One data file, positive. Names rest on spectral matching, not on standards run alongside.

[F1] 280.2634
81.070 = 92 C6H9+
83.086 = 55 C6H11+
93.070 = 24 C7H9+
95.086 = 86 C7H11+
97.102 = 34 C7H13+
105.070 = 19 C8H9+
107.086 = 23 C8H11+
109.102 = 64 C8H13+
119.086 = 21 C9H11+
121.101 = 25 C9H13+
123.117 = 28 C9H15+
133.101 = 32 C10H13+
135.117 = 21 C10H15+
137.133 = 17 C10H17+
147.117 = 23 C11H15+
149.133 = 20 C11H17+
161.132 = 17
219.057 = 39
220.060 = 67
245.226 = 73 C18H29+ (H2O + NH3 lost)
263.237 = 92 C18H31O+ (NH3 lost)
280.263 = 100 C18H34NO+ (precursor)
Annotation: Composition C18H34NO+; not identified further. tR 13.7 min.

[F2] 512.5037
70.066 = 41 C4H8N+
71.069 = 6
71.086 = 4 C5H11+
85.102 = 3 C6H13+
88.076 = 14 C4H10NO+
95.086 = 3 C7H11+
102.092 = 13 C5H12NO+
116.071 = 9 C5H10NO2+
228.232 = 5 C14H30NO+
256.263 = 62 C16H34NO+
274.274 = 4 C16H36NO2+
283.129 = 7
283.263 = 58 C18H35O2+
284.132 = 7
311.295 = 4 C20H39O2+
512.504 = 100 C32H66NO3+ (precursor)
Annotation: Composition C32H66NO3+; not identified further. tR 13.1 min.

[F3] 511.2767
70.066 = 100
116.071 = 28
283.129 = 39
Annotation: No confident match or formula. tR 13.8 min.

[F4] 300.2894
71.086 = 27 C5H11+
81.071 = 14 C6H9+
83.086 = 10 C6H11+
85.102 = 17 C6H13+
95.086 = 24 C7H11+
97.102 = 5 C7H13+
109.102 = 9 C8H13+
123.117 = 4 C9H15+
130.065 = 4
239.237 = 4 C16H31O+ (C2H7NO lost)
253.994 = 3
256.061 = 11
282.280 = 27 C18H36NO+ (H2O lost)
283.263 = 69 C18H35O2+ (NH3 lost)
300.290 = 100 C18H38NO2+ (precursor)
Annotation: Composition C18H38NO2+; not identified further. May be an in-source fragment. tR 13.9 min.

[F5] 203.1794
79.055 = 4 C6H7+
81.071 = 66 C6H9+
83.086 = 5 C6H11+
91.055 = 9 C7H7+
93.070 = 8 C7H9+
95.086 = 32 C7H11+
105.070 = 37 C8H9+ (C7H14 lost)
107.086 = 16 C8H11+ (C7H12 lost)
109.102 = 21 C8H13+ (C7H10 lost)
111.969 = 8
119.086 = 34 C9H11+ (C6H12 lost)
121.101 = 14 C9H13+ (C6H10 lost)
123.117 = 6 C9H15+ (C6H8 lost)
129.979 = 5
133.101 = 44 C10H13+ (C5H10 lost)
135.117 = 6 C10H15+ (C5H8 lost)
145.101 = 7 C11H13+ (C4H10 lost)
147.117 = 91 C11H15+ (C4H8 lost)
159.117 = 4 C12H15+ (C3H8 lost)
160.124 = 7
161.133 = 23 C12H17+ (C3H6 lost)
203.180 = 100 C15H23+ (precursor)
Annotation: Composition C15H23+; not identified further. tR 13.4 min.

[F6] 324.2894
79.055 = 18 C6H7+
81.071 = 65 C6H9+
83.086 = 16 C6H11+
91.055 = 10 C7H7+
93.070 = 15 C7H9+
95.086 = 57 C7H11+
97.102 = 10 C7H13+
105.070 = 7 C8H9+
107.086 = 10 C8H11+
109.102 = 29 C8H13+
121.101 = 13 C9H13+
123.081 = 6 C8H11O+
123.117 = 10 C9H15+
133.101 = 12 C10H13+
135.117 = 6 C10H15+
200.055 = 7
245.226 = 13 C18H29+ (C2H9NO2 lost)
263.238 = 7 C18H31O+ (C2H7NO lost)
306.206 = 9
306.279 = 22
307.263 = 20 C20H35O2+ (NH3 lost)
324.289 = 100 C20H38NO2+ (precursor)
Annotation: Composition C20H38NO2+; not identified further. tR 13.3 min.

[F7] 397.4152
71.086 = 11 C5H11+
85.102 = 6 C6H13+
186.222 = 42 C12H28N+
218.117 = 3
305.138 = 2
397.415 = 100 C25H53N2O+ (precursor)
Annotation: C25H53N2O+; most likely C25H52N2O as [M+H]+. No structure assigned. tR 13.6 min.
Possible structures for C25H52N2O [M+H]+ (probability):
  1,3-didodecylurea, CCCCCCCCCCCCNC(=O)NCCCCCCCCCCCC: 49%
  something else: 51%

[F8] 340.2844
81.070 = 13 C6H9+
83.086 = 14 C6H11+
93.070 = 4 C7H9+
95.086 = 13 C7H11+
97.102 = 11 C7H13+
109.102 = 10 C8H13+
111.117 = 4 C8H15+
119.086 = 4 C9H11+
121.101 = 4 C9H13+
123.117 = 4 C9H15+
133.101 = 6 C10H13+
137.096 = 4 C9H13O+
142.159 = 14 C9H20N+
147.117 = 4 C11H15+
154.123 = 6 C9H16NO+
172.133 = 4 C9H18NO2+
245.226 = 5 C18H29+ (C2H9NO3 lost)
263.237 = 8 C18H31O+ (C2H7NO2 lost)
280.263 = 33 C18H34NO+ (C2H4O2 lost)
298.274 = 47 C18H36NO2+ (C2H2O lost)
322.274 = 6 C20H36NO2+ (H2O lost)
340.285 = 100 C20H38NO3+ (precursor)
Annotation: Composition C20H38NO3+; not identified further. tR 13.4 min.

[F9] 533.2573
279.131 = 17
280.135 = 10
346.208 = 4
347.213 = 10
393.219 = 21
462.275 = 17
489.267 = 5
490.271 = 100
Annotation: No confident match or formula. tR 14.1 min.

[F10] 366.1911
81.034 = 13 C5H5O+
95.086 = 19 C7H11+
112.040 = 10 C5H6NO2+
123.081 = 33 C8H11O+
126.055 = 5 C6H8NO2+
138.019 = 100 C6H4NO3+
138.091 = 14 C8H12NO+
140.034 = 5 C6H6NO3+
154.050 = 17 C7H8NO3+
156.029 = 33 C6H6NO4+
198.112 = 17 C10H16NO3+
202.107 = 8 C9H16NO4+
224.092 = 8 C11H14NO4+
226.107 = 5 C11H16NO4+
234.112 = 44 C13H16NO3+
242.102 = 61 C11H16NO5+
252.087 = 5 C12H14NO5+
270.097 = 5 C12H16NO6+ (C7H12 lost)
288.108 = 9
320.185 = 49 C18H26NO4+ (CH2O2 lost)
348.180 = 7
366.191 = 43 C19H28NO6+ (precursor)
Annotation: C19H28NO6+; most likely C19H27NO6 as [M+H]+. No structure assigned. tR 13.1 min.
Possible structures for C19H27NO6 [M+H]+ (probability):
  Harzianic acid, CCCC=CC=CC(O)=C1C(=O)C(CC(O)(C(=O)O)C(C)C)N(C)C1=O: 45%
  something else: 55%

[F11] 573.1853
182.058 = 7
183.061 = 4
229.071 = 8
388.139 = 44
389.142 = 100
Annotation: Unknown. tR 13.9 min.

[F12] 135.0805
79.055 = 5 C6H7+ (C3H4O lost)
95.050 = 68 C6H7O+ (C3H4 lost)
105.045 = 6
107.049 = 100 C7H7O+ (C2H4 lost)
107.086 = 6 C8H11+ (CO lost)
135.081 = 50 C9H11O+ (precursor)
Annotation: Composition C9H11O+; not identified further. tR 13.3 min.

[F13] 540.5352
70.066 = 8 C4H8N+
71.086 = 5 C5H11+
85.102 = 4 C6H13+
88.076 = 17 C4H10NO+
95.086 = 3 C7H11+
102.092 = 14 C5H12NO+
256.263 = 51 C16H34NO+
274.274 = 4 C16H36NO2+
283.263 = 20 C18H35O2+
284.295 = 20 C18H38NO+
311.294 = 46 C20H39O2+
540.535 = 100 C34H70NO3+ (precursor)
Annotation: Composition C34H70NO3+; not identified further. tR 13.6 min.

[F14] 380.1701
79.055 = 9 C6H7+
93.070 = 35 C7H9+
95.086 = 26 C7H11+
105.070 = 10 C8H9+
123.081 = 15 C8H11O+
135.081 = 14 C9H11O+
138.019 = 51 C6H4NO3+
156.029 = 25 C6H6NO4+
170.045 = 36 C7H8NO4+
190.086 = 16 C11H12NO2+
213.127 = 20 C15H17O+
218.118 = 49 C13H16NO2+
234.112 = 25 C13H16NO3+
241.122 = 28 C16H17O2+
246.112 = 26 C14H16NO3+
256.118 = 28 C12H18NO5+
259.133 = 19 C16H19O3+
287.128 = 14 C17H19O4+ (C2H7NO3 lost)
305.138 = 100 C17H21O5+ (C2H5NO2 lost)
334.201 = 27
362.159 = 16
380.169 = 35 C19H26NO7+ (precursor)
Annotation: C19H26NO7+; most likely C19H25NO7 as [M+H]+. No structure assigned. tR 13.7 min.

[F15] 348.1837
76.022 = 94 C2H6NS+
81.070 = 23 C6H9+
83.086 = 36 C6H11+
84.045 = 16 C4H6NO+
93.070 = 21 C7H9+
95.086 = 20 C7H11+
97.065 = 15 C6H9O+
97.102 = 9 C7H13+
107.086 = 20 C8H11+
109.102 = 8 C8H13+
118.032 = 100 C4H8NOS+
121.101 = 13 C9H13+
130.050 = 18 C5H8NO3+
146.027 = 99 C5H8NO2S+
149.133 = 48 C11H17+
167.143 = 20 C11H19O+
242.157 = 55 C13H24NOS+
260.167 = 11
266.157 = 11 C15H24NOS+ (CH6O4 lost)
284.168 = 18 C15H26NO2S+ (CH2O2 + H2O lost)
288.163 = 8 C14H26NO3S+ (C2H4O2 lost)
302.179 = 22 C15H28NO3S+ (CH2O2 lost)
Annotation: C16H30NO5S+; most likely C16H29NO5S as [M+H]+. No structure assigned. tR 13.3 min.

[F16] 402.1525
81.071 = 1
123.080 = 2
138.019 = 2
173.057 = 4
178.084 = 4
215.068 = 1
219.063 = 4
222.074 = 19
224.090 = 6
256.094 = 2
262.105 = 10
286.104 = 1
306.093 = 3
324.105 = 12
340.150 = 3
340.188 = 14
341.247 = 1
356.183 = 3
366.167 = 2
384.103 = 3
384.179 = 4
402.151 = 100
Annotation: Unknown. tR 13.5 min.

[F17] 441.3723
81.070 = 42 C6H9+
93.070 = 30 C7H9+
95.086 = 100 C7H11+
105.070 = 23 C8H9+
107.086 = 47 C8H11+
109.102 = 50 C8H13+
111.081 = 22 C7H11O+
119.086 = 29 C9H11+
121.101 = 42 C9H13+
123.117 = 22 C9H15+
133.101 = 33 C10H13+
135.117 = 36 C10H15+
147.117 = 23 C11H15+
149.133 = 28 C11H17+
161.132 = 27 C12H17+
163.148 = 24 C12H19+
175.148 = 26 C13H19+
189.164 = 28 C14H21+
203.179 = 27 C15H23+
229.195 = 28 C17H25+
423.362 = 34 C30H47O+ (H2O lost)
441.373 = 29 C30H49O2+ (precursor)
Annotation: Composition C30H49O2+; not identified further. tR 13.1 min.

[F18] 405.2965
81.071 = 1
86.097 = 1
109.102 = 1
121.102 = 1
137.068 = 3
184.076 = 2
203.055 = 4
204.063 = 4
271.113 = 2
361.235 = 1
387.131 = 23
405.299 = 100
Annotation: Unassigned. tR 13.3 min.

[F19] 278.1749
97.102 = 4
122.027 = 2
140.034 = 37 C6H6NO3+
154.050 = 12 C7H8NO3+
168.066 = 3 C8H10NO3+
182.081 = 5 C9H12NO3+ (C7H12 lost)
208.096 = 6 C11H14NO3+ (C5H10 lost)
278.175 = 100 C16H24NO3+ (precursor)
Annotation: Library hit: 2-hydroxy-6,6a,8,10-tetramethyl-6,7,8,9,10,10a-hexahydroisochromeno[4,3-c]pyridin-1-one; C16H23NO3; [M+H]+; CC1CC(C)C2c3c(ccn(O)c3=O)OC(C)C2(C)C1. tR 13.9 min.

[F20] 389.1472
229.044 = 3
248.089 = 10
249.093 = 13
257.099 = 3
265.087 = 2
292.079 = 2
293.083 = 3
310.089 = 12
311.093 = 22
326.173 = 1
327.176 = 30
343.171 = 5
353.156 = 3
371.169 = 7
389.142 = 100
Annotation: No annotation. tR 13.3 min.

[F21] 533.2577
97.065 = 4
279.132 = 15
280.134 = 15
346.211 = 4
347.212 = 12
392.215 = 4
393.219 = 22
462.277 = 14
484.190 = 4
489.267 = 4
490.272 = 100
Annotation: Unknown. tR 14.0 min.

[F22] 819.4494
95.086 = 2 C7H11+
107.086 = 1 C8H11+
119.011 = 7 C5H4NaO2+
137.021 = 5 C5H6NaO3+
163.001 = 2 C6H4NaO4+
181.011 = 3 C6H6NaO5+
185.042 = 10 C6H10NaO5+
199.023 = 2 C6H8NaO6+
203.053 = 4 C6H12NaO6+
217.034 = 2
245.065 = 2
269.063 = 20 C10H14NaO7+
281.063 = 9 C11H14NaO7+
299.074 = 13 C11H16NaO8+
333.082 = 1 C13H17O10+
343.064 = 11 C12H16NaO10+
361.074 = 22 C12H18NaO11+
379.084 = 2
819.450 = 100 C42H68NaO14+ (precursor)
Annotation: C42H68NaO14+; most likely C42H68O14 as [M+Na]+. No structure assigned. tR 13.4 min.
Possible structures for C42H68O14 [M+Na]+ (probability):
  Soyasaponin III, CC1(C)CC(O)C2(C)CCC3(C)C(=CCC4C5(C)CCC(OC6OC(C(=O)O)C(O)C(O)C6OC6OC(CO)C(O)C(O)C6O)C(C)(CO)C5CCC43C)C2C1: 47%
  CC1(C)CCC2(CO)C(O)CC3(C)C(=CCC4C5(C)CCC(OC6OC(C(=O)O)C(O)C(O)C6OC6OC(CO)C(O)C(O)C6O)C(C)(C)C5CCC43C)C2C1: 5%
  CC1(C)CCC2(C(=O)O)CCC3(C)C(CCC4C5(C)CCCC(C)(OC6OC(C(=O)O)C(O)C(O)C6OC6OC(CO)C(O)C(O)C6O)C5CCC43C)C2(C)C1: 4%
  something else: 44%

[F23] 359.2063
71.086 = 41 C5H11+
79.055 = 22 C6H7+
81.070 = 21 C6H9+
83.086 = 32 C6H11+
91.055 = 11 C7H7+
93.070 = 11 C7H9+
97.102 = 100 C7H13+
99.081 = 33 C6H11O+
107.086 = 38 C8H11+
109.102 = 9 C8H13+
123.042 = 10
125.096 = 99 C8H13O+
133.101 = 11 C10H13+
153.091 = 17 C9H13O2+
161.096 = 11 C11H13O+
171.102 = 14 C9H15O3+
179.107 = 14 C11H15O2+
189.112 = 69 C9H17O4+
197.118 = 23 C11H17O3+
225.113 = 9 C12H17O4+
341.197 = 10 C18H29O6+ (H2O lost)
359.206 = 10 C18H31O7+ (precursor)
Annotation: Composition C18H31O7+; not identified further. tR 13.9 min.

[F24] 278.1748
81.071 = 1 C6H9+
93.070 = 2 C7H9+
95.086 = 2 C7H11+
97.102 = 5 C7H13+
122.027 = 2
140.034 = 35 C6H6NO3+
154.050 = 11 C7H8NO3+
168.066 = 3 C8H10NO3+
182.081 = 5 C9H12NO3+ (C7H12 lost)
208.097 = 5 C11H14NO3+ (C5H10 lost)
278.175 = 100 C16H24NO3+ (precursor)
Annotation: C16H24NO3+; most likely C16H23NO3 as [M+H]+. No structure assigned. tR 13.4 min.
Possible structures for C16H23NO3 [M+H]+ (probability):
  Cordypyridone B, C=CC1(C)CC(C)CC(C)C1c1c(O)ccn(O)c1=O: 17%
  CC1CC(C)C2c3c(ccn(O)c3=O)OC(C)C2(C)C1: 16%
  C=CCC1CC(C)CC(C)C1c1c(O)ccn(O)c1=O: 12%
  Hypocrellutin A, CC1CC(C)C2c3c(ccn(O)c3=O)OC(C)(C1)C2C: 10%
  something else: 45%

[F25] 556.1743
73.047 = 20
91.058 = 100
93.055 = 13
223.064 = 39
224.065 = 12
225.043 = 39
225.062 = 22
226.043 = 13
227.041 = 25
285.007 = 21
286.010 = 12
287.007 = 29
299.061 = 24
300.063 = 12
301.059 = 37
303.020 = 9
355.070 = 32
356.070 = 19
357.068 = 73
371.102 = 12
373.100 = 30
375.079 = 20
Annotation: No annotation. tR 13.8 min.

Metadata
Sample origin: Streptomyces pratensis
MS platform: Q Exactive
Medium: SY
Genotype: wild type
Extract: PBS
Study: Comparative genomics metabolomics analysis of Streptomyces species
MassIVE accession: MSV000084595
